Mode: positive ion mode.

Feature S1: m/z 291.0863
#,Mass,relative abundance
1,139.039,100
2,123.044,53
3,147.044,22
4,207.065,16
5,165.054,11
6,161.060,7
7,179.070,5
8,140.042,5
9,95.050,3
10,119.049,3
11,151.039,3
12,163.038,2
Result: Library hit: epicatechin; C15H14O6; [M+H]+; Oc1cc(O)c2c(c1)OC(c1ccc(O)c(O)c1)C(O)C2. The isomer 3`,4,4`,5,7-Pentahydroxyflavan (Oc1cc(O)c2c(c1)OC(c1ccc(O)c(O)c1)CC2O) fits about as well. Class: Flavonoids. Observed at 1.2 min.
Assigned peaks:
- 207.065: C11H11O4+ (C4H4O2 lost)
- 179.070: C10H11O3+
- 165.054: C9H9O3+
- 163.038: C9H7O3+
- 161.060: C10H9O2+
- 151.039: C8H7O3+
- 147.044: C9H7O2+
- 139.039: C7H7O3+
- 123.044: C7H7O2+
- 119.049: C8H7O+
- 95.050: C6H7O+

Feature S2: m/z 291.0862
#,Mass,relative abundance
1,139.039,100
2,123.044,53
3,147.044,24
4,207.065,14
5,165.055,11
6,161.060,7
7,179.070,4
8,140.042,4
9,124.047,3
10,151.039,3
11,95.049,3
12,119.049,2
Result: C15H14O6, seen as [M+H]+. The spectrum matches epicatechin, Oc1cc(O)c2c(c1)OC(c1ccc(O)c(O)c1)C(O)C2 (MSI level 2). The isomer 3`,4,4`,5,7-Pentahydroxyflavan (Oc1cc(O)c2c(c1)OC(c1ccc(O)c(O)c1)CC2O) fits about as well. Belongs to Phenylpropanoids and polyketides / Flavonoids. Observed at 1.4 min.
Assigned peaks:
- 207.065: C11H11O4+ (C4H4O2 lost)
- 179.070: C10H11O3+
- 165.055: C9H9O3+
- 161.060: C10H9O2+
- 151.039: C8H7O3+
- 147.044: C9H7O2+
- 139.039: C7H7O3+
- 123.044: C7H7O2+
- 119.049: C8H7O+
- 95.049: C6H7O+

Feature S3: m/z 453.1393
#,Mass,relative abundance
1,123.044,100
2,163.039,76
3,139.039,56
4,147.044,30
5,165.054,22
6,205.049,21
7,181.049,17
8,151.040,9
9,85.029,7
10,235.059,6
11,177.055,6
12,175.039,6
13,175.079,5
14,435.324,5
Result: Formula C21H24O11, ion [M+H]+. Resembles Catechin 3-O-glucose (OCC1OC(OC2Cc3c(O)cc(O)cc3OC2c2ccc(O)c(O)c2)C(O)C(O)C1O) but not peak for peak; possibly an isomer. Belongs to Flavonoids. Observed at 1.3 min.
Assigned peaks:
- 235.059: C12H11O5+
- 205.049: C11H9O4+
- 181.049: C9H9O4+
- 177.055: C10H9O3+
- 165.054: C9H9O3+
- 163.039: C9H7O3+
- 151.040: C8H7O3+
- 147.044: C9H7O2+
- 139.039: C7H7O3+
- 123.044: C7H7O2+
- 85.029: C4H5O2+

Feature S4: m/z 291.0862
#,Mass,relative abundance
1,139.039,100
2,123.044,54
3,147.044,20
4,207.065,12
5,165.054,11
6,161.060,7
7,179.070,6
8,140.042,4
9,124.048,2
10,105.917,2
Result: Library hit: epicatechin; C15H14O6; [M+H]+; Oc1cc(O)c2c(c1)OC(c1ccc(O)c(O)c1)C(O)C2. Ambiguous: 3`,4,4`,5,7-Pentahydroxyflavan (Oc1cc(O)c2c(c1)OC(c1ccc(O)c(O)c1)CC2O) fits too. Belongs to Flavonoids. Observed at 1.1 min.
Assigned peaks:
- 207.065: C11H11O4+ (C4H4O2 lost)
- 179.070: C10H11O3+
- 165.054: C9H9O3+
- 161.060: C10H9O2+
- 147.044: C9H7O2+
- 139.039: C7H7O3+
- 123.044: C7H7O2+

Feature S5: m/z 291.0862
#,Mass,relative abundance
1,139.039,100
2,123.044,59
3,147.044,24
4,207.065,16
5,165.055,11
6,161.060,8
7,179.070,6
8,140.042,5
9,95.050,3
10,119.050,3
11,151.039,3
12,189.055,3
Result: Putatively epicatechin (C15H14O6, [M+H]+): Oc1cc(O)c2c(c1)OC(c1ccc(O)c(O)c1)C(O)C2 Ambiguous: 3`,4,4`,5,7-Pentahydroxyflavan (Oc1cc(O)c2c(c1)OC(c1ccc(O)c(O)c1)CC2O) fits too. (Flavonoids). Observed at 1.3 min.
Assigned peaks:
- 207.065: C11H11O4+ (C4H4O2 lost)
- 189.055: C11H9O3+
- 179.070: C10H11O3+
- 165.055: C9H9O3+
- 161.060: C10H9O2+
- 151.039: C8H7O3+
- 147.044: C9H7O2+
- 139.039: C7H7O3+
- 123.044: C7H7O2+
- 119.050: C8H7O+
- 95.050: C6H7O+

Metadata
Sample origin: Euphorbiaceae
Instrument: Q-Exactive Plus
Preparation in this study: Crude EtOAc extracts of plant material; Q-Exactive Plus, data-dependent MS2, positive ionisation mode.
Setting: New Caledonia
Material: plant crude extract
Extract: ethyl acetate
Method: Q-Exactive Plus, ddMS2, positive mode
Project: New Caledonian Euphorbiaceae part1
MassIVE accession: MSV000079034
